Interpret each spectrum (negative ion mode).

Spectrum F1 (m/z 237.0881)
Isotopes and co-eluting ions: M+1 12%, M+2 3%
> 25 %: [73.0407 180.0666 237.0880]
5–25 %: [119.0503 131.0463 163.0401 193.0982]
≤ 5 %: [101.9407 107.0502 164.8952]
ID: Neutral losses: CO2 (carbon dioxide) to 193.0982. Gly-Tyr, C11H14N2O4, [M-H]-, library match (level 2). SMILES Oc1ccc(CC(N=C(O)CN)C(=O)O)cc1 Isomers are not excluded. RT 94 s. Collision energy 30.

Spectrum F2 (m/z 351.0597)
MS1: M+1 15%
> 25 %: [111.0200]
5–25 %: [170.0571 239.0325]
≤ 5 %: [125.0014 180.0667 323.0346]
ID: Main product ions: 239.0325 C7H12O7P-, 111.0200 C4H3N2O2-. Ion C11H16N2O9P-, likely [M-H]- of C11H17N2O9P; structure open. Class: Pyrimidine nucleotides. RT 94 s. Collision energy 30.

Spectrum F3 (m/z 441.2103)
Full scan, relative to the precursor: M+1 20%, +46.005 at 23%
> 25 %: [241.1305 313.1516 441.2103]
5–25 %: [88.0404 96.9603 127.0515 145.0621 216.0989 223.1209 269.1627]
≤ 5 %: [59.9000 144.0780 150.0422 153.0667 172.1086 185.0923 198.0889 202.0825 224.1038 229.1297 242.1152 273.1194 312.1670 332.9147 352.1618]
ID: Peaks explained: 313.1516 C13H21N4O5-, 269.1627 C12H21N4O3-, 241.1305 C10H17N4O3-, 223.1209 C10H15N4O2-, 145.0621 C5H9N2O3-, 88.0404 C3H6NO2-. Ion C18H29N6O7-, likely [M-H]- of C18H30N6O7; structure open. RT 94 s. Collision energy 30.
Possible structures for C18H30N6O7 [M-H]- (probability): CC(N)C(=O)NCC(=O)N1CCCC1C(=O)NC(C)C(=O)NCC(=O)NC(C)C(=O)O (in silico) 6% | CC(NC(=O)CNC(=O)C(C)NC(=O)C1CCCN1C(=O)C(C)NC(=O)CN)C(=O)O (in silico) 4% | not listed 90%

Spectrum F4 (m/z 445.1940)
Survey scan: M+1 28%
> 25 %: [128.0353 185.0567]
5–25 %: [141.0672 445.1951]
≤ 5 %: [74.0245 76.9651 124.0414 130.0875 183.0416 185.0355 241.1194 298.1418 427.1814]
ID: Assigned ions: 185.0567 C7H9N2O4-, 128.0353 C5H6NO3-. Ion C18H29N4O9-, likely [M-H]- of C18H30N4O9; structure open. RT 95 s. Collision energy 30.

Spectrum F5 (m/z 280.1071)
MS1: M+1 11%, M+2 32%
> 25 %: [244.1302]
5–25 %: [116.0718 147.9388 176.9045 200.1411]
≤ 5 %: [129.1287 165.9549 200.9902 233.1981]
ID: Main product ions: 244.1302 C10H18N3O4-, 200.1411 C9H18N3O2-. Ion C10H19ClN3O4-, likely [M+Cl]- of C10H19N3O4; structure open. RT 95 s. Collision energy 30.

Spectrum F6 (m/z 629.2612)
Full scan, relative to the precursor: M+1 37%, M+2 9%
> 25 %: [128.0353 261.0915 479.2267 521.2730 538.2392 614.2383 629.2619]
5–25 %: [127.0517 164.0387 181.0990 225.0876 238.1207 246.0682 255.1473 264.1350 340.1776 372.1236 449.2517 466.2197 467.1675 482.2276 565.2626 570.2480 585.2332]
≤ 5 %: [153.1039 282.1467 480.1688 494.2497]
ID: Fragment formulas: 521.2730 C24H37N6O7-, 479.2267 C21H31N6O7-, 128.0353 C5H6NO3-. Ion C26H41N6O10S-, likely [M-H]- of C26H42N6O10S; structure open. RT 96 s. Collision energy 30.
Possible structures for C26H42N6O10S [M-H]- (probability): CS(=O)CCC(NC(=O)C1CCCN1C(=O)C(CCC(=O)O)NC(=O)C(CCCCN)NC(=O)C1CCC(=O)N1)C(=O)O (in silico) 21% | not listed 79%

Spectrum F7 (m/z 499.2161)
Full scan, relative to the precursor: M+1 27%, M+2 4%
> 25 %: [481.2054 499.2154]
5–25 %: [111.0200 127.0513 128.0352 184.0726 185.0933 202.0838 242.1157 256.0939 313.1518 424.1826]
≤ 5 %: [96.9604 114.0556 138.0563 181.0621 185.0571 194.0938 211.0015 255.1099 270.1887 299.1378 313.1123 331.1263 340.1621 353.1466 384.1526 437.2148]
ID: Peaks explained: 481.2054 C20H29N6O8-, 313.1518 C13H21N4O5-. Ion C20H31N6O9-, likely [M-H]- of C20H32N6O9; structure open. RT 96 s. Collision energy 30.

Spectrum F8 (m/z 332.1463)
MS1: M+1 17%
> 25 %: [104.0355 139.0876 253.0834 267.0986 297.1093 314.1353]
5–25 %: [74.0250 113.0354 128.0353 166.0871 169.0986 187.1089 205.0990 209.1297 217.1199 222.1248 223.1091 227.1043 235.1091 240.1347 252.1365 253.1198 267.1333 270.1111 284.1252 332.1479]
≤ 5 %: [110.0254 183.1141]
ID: Assigned ions: 297.1093 C13H17N2O6-, 267.0986 C12H15N2O5-, 253.0834 C11H13N2O5-, 139.0876 C7H11N2O-. Ion C13H22N3O7-, likely [M-H]- of C13H23N3O7; structure open. RT 96 s. Collision energy 30.
Possible structures for C13H23N3O7 [M-H]- (probability): Asp-Leu-Ser, CC(C)CC(NC(=O)C(N)CC(=O)O)C(=O)NC(CO)C(=O)O 21% | Asp-Ile-Ser, CCC(C)C(NC(=O)C(N)CC(=O)O)C(=O)NC(CO)C(=O)O 11% | not listed 68%

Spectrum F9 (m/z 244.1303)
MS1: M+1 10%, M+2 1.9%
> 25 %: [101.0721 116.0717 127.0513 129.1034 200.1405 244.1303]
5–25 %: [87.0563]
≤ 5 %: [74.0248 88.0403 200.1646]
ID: Main product ions: 200.1405 C9H18N3O2-, 116.0717 C5H10NO2-, 101.0721 C4H9N2O-. Composition C10H18N3O4-; not identified further. RT 97 s. Collision energy 30.

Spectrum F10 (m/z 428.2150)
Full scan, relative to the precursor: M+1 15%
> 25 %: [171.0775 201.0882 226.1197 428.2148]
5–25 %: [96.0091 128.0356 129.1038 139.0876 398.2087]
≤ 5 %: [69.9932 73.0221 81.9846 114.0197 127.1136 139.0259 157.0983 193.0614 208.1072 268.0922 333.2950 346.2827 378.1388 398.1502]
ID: Fragment formulas: 226.1197 C10H16N3O3-, 201.0882 C8H13N2O4-, 171.0775 C7H11N2O3-, 96.0091 C4H2NO2-. Composition C18H30N5O7-; not identified further. RT 97 s. Collision energy 30.

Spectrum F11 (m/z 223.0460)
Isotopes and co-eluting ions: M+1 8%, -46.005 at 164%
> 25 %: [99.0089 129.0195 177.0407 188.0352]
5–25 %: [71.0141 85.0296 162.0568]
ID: Peaks explained: 129.0195 C5H5O4-, 99.0089 C4H3O3-. Composition C7H11O8-; not identified further. RT 98 s. Collision energy 30.

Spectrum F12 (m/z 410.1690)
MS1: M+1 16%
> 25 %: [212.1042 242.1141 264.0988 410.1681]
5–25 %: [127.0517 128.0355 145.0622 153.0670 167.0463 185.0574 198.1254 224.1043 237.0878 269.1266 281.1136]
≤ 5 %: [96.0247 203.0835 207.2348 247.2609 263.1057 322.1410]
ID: Fragment formulas: 264.0988 C12H14N3O4-, 242.1141 C10H16N3O4-, 212.1042 C9H14N3O3-, 167.0463 C7H7N2O3-, 128.0355 C5H6NO3-, 127.0517 C5H7N2O2-. Composition C17H24N5O7-; not identified further. RT 98 s. Collision energy 30.

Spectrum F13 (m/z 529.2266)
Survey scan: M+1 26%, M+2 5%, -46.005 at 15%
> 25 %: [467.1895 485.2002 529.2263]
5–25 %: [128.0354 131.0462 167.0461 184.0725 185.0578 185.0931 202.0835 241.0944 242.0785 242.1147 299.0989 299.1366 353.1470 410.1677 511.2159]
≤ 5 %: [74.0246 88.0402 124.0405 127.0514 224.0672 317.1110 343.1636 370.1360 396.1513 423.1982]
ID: Fragments: 485.2002 C19H29N6O9-, 467.1895 C19H27N6O8-, 299.1366 C12H19N4O5-. Composition C21H33N6O10-; not identified further. RT 99 s. Collision energy 30.

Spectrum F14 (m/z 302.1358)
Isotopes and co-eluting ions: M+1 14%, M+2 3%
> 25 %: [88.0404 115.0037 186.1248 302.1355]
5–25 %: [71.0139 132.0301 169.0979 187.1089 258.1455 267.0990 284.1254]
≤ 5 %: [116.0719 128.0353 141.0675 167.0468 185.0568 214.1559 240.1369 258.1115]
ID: Assigned ions: 267.0990 C12H15N2O5-, 258.1455 C11H20N3O4-, 187.1089 C8H15N2O3-, 186.1248 C8H16N3O2-, 115.0037 C4H3O4-, 88.0404 C3H6NO2-. Composition C12H20N3O6-; not identified further. RT 99 s. Collision energy 30.

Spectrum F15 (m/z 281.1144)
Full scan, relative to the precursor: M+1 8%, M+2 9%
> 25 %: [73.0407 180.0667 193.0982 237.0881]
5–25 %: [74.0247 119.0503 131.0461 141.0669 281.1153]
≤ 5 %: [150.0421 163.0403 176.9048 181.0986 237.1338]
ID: Main product ions: 237.0881 C11H13N2O4-, 193.0982 C10H13N2O2-, 180.0667 C9H10NO3-, 131.0461 C4H7N2O3-, 74.0247 C2H4NO2-, 73.0407 C2H5N2O-. Composition C13H17N2O5-; not identified further. Possibly formed in the source. RT 99 s. Collision energy 30.

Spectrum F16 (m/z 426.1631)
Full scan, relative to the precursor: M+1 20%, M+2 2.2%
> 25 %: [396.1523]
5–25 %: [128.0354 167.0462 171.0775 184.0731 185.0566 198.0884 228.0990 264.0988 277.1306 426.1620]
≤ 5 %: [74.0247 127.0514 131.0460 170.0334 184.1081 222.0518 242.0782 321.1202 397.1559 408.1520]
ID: Fragment formulas: 396.1523 C16H22N5O7-, 228.0990 C9H14N3O4-. Ion C17H24N5O8-, likely [M-H]- of C17H25N5O8; structure open. RT 100 s. Collision energy 30.
Possible structures for C17H25N5O8 [M-H]- (probability): O=C(O)CNC(=O)C(CO)NC(=O)C1CCCN1C(=O)CNC(=O)C1CCC(=O)N1 (in silico) 16% | O=C(O)CNC(=O)CNC(=O)C1CCCN1C(=O)C(CO)NC(=O)C1CCC(=O)N1 (in silico) 3% | not listed 81%

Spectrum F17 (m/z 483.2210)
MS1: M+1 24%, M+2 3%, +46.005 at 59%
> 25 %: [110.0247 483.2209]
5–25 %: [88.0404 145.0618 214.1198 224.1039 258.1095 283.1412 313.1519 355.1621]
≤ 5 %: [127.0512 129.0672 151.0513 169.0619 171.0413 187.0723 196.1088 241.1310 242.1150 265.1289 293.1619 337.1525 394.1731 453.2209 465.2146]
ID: Main product ions: 355.1621 C15H23N4O6-, 258.1095 C10H16N3O5-, 110.0247 C5H4NO2-. Ion C20H31N6O8-, likely [M-H]- of C20H32N6O8; structure open. RT 103 s. Collision energy 30.

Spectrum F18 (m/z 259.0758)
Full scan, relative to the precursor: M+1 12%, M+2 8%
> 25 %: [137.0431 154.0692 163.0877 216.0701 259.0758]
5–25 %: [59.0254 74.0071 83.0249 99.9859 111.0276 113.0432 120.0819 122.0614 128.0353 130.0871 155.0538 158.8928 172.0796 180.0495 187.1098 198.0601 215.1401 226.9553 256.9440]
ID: Composition C10H15N2O4S-; not identified further. Class: Biotin and derivatives. RT 103 s. Collision energy 30.

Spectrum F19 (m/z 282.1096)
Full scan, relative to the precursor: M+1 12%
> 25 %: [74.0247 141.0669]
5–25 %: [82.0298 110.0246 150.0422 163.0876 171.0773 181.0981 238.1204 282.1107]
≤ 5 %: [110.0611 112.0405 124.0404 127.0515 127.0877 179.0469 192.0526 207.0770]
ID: Fragments: 141.0669 C6H9N2O2-, 74.0247 C2H4NO2-. Ion C12H16N3O5-, likely [M-H]- of C12H17N3O5; structure open. Class: Carboxylic acids and derivatives. RT 104 s. Collision energy 30.
Possible structures for C12H17N3O5 [M-H]- (probability): O=C(O)CNC(=O)C1CCCN1C(=O)C1CCC(=O)N1 (in silico) 22% | not listed 78%

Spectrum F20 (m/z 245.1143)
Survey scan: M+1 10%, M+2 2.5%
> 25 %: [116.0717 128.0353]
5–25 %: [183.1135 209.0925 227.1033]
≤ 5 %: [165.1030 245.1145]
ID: Main product ions: 128.0353 C5H6NO3-, 116.0717 C5H10NO2-. Composition C10H17N2O5-; not identified further. RT 105 s. Collision energy 30.

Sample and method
Species: Lacticaseibacillus casei
Acquired on: Thermo Orbitrap Exploris 120
Preparation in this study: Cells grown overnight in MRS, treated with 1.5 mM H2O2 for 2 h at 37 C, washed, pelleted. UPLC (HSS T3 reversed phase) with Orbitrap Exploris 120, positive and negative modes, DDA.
Sample metadata: method: negative ion mode, reversed phase; genotype: evolved strain; medium: MRS; material: bacterial cells; time: 2 hours; treatment: hydrogen peroxide oxidative stress; dose: 1.5 mM
Project: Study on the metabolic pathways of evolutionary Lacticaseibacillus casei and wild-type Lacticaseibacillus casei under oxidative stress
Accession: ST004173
